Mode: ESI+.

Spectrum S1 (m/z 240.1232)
91.0540 (50) = C7H7+ | 119.0489 (23) = C8H7O+ | 135.0440 (4) | 137.0595 (100) = C8H9O2+
Composition C12H18NO4+; not identified further. Class: Phenols. Estimated probability 1.00. tR 136 s.

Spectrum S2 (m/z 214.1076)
55.9342 (14) | 61.0282 (9) = C2H5O2+ | 80.0492 (100) = C5H6N+ | 82.0649 (6) = C5H8N+ | 84.0441 (56) = C4H6NO+ | 94.0649 (57) = C6H8N+ | 96.0805 (58) = C6H10N+ | 122.0599 (8) = C7H8NO+ (C3H8O3 lost) | 124.0755 (91) = C7H10NO+ (C3H6O3 lost) | 126.0547 (14) = C6H8NO2+ (C4H8O2 lost) | 140.0707 (5) = C7H10NO2+ (C3H6O2 lost) | 142.0862 (21) = C7H12NO2+ (C3H4O2 lost) | 154.0862 (17) = C8H12NO2+ (C2H4O2 lost) | 172.0968 (16) = C8H14NO3+ (C2H2O lost)
Likely formula C10H15NO4 ([M+H]+, ion C10H16NO4+). Estimated probability 0.73. tR 130 s.

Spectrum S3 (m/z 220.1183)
57.0701 (21) = C4H9+ | 59.0493 (11) = C3H7O+ | 67.0544 (18) = C5H7+ | 69.0700 (7) = C5H9+ | 70.0289 (20) = C3H4NO+ | 72.0446 (27) = C3H6NO+ | 73.0286 (7) = C3H5O2+ | 85.0651 (18) = C5H9O+ | 90.0553 (100) = C3H8NO2+ | 95.0495 (10) = C6H7O+ | 96.0812 (6) = C6H10N+ | 98.0241 (12) = C4H4NO2+ | 116.0347 (14) = C4H6NO3+ (*C(=O)NCCC(=O)O) | 124.0763 (29) = C7H10NO+ (C2H8O4 lost)
Level 2: pantothenic acid | C9H17NO5 | [M+H]+ | C(CC(=O)O)NC(=O)C(O)C(C)(C)CO. (Organic oxygen compounds > Organooxygen compounds). tR 132 s.

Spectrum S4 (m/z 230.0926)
55.9344 (9) | 68.0494 (8) = C4H6N+ | 69.0447 (9) = C3H5N2+ | 90.0007 (5) | 91.0539 (40) = C7H7+ | 96.0442 (10) = C5H6NO+ | 119.0492 (15) = C8H7O+ | 133.0646 (10) = C9H9O+ (C3H3N3O lost) | 137.0596 (100) = C8H9O2+ (C4H3N3 lost) | 161.0594 (26) = C10H9O2+ (C2H3N3 lost) | 162.0552 (17) = C9H8NO2+ (C3H4N2 lost) | 230.0928 (95) = precursor
C12H12N3O2+ fits the precursor and fragments; [M+H]+ of C12H11N3O2. Structure not assigned. tR 122 s.

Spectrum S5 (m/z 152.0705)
79.0540 (36) = C6H7+ (C2H3NO2 lost) | 81.0333 (8) = C5H5O+ (C3H5NO lost) | 89.0384 (3) | 95.0490 (16) = C6H7O+ (C2H3NO lost) | 106.0650 (24) = C7H8N+ (CH2O2 lost) | 107.0490 (100) = C7H7O+ (CH3NO lost) | 109.0283 (8) = C6H5O2+ (C2H5N lost) | 123.0440 (3) | 134.0600 (17) = C8H8NO+ (H2O lost) | 135.0441 (8) = C8H7O2+ (NH3 lost)
Composition C8H10NO2+; not identified further. Estimated probability 1.00. tR 126 s.
Structure candidates for C8H11NO3 [M+H-H2O]+, most likely first: Norepinephrine, NCC(O)c1ccc(O)c(O)c1 0.42; 2-(2-amino-1-hydroxyethyl)benzene-1,4-diol, NCC(O)c1cc(O)ccc1O 0.03; other 0.55

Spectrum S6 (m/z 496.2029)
69.0334 (10) = C4H5O+ | 85.0282 (43) = C4H5O2+ | 91.0544 (4) | 97.0281 (12) = C5H5O2+ | 127.0389 (9) = C6H7O3+ | 137.0595 (100) = C8H9O2+ | 145.0489 (8) = C6H9O4+ | 179.0697 (5) = C10H11O3+ | 203.0703 (9) = C12H11O3+ | 458.3938 (4)
Likely formula C20H30O13 ([M+NH4]+, ion C20H34NO13+). Class: Organooxygen compounds. Estimated probability 0.96. tR 133 s.

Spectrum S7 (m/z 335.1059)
95.0728 (2) | 122.0597 (5) = C7H8NO+ | 123.0261 (7) = C7H7S+ | 123.0677 (2) | 150.0548 (100) = C8H8NO2+ | 151.0210 (40) = C8H7OS+ | 151.0626 (27) = C8H9NO2+• | 169.0318 (36) = C8H9O2S+
Tentative composition C16H19N2O4S+. Estimated probability 0.79. tR 118 s.

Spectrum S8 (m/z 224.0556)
91.0539 (8) = C7H7+ | 95.0488 (5) = C6H7O+ | 104.0492 (30) = C7H6N+ | 107.0488 (21) = C7H7O+ | 114.9479 (6) | 119.0491 (3) | 123.0441 (2) | 132.0442 (100) = C8H6NO+ (C2H4O4 lost) | 135.0439 (16) = C8H7O2+ (C2H3NO3 lost) | 137.9640 (4) | 150.0549 (18) = C8H8NO2+ (C2H2O3 lost) | 151.0626 (3) | 160.0392 (23) = C9H6NO2+ (CH2O2 + H2O lost) | 178.0498 (23) = C9H8NO3+ (CH2O2 lost)
Likely formula C10H9NO5 ([M+H]+, ion C10H10NO5+). Estimated probability 0.83. tR 135 s.
Structure candidates for C10H9NO5 [M+H]+, most likely first: O=C(O)C(=O)NC=Cc1ccc(O)c(O)c1 (in silico) 0.07; 3-(3,4-dihydroxyphenyl)-2-isocyanatopropanoic acid, O=C=NC(Cc1ccc(O)c(O)c1)C(=O)O 0.06; 3,6,7-trihydroxy-4H-isoquinoline-3-carboxylic acid, O=C(O)C1(O)Cc2cc(O)c(O)cc2C=N1 0.04; other 0.83

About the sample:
Species: Piper
Acquired on: Orbitrap ID-X
Preparation in this study: Leaf tissue extracted with ethanol/water (75:25); LC-HRMS on Orbitrap ID-X, dd-MS2 acquisition, 1 uL injection.
Run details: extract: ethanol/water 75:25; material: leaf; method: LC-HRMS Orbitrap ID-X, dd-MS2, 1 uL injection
Data set: Piper Plants LC-HRMS Screening
Repository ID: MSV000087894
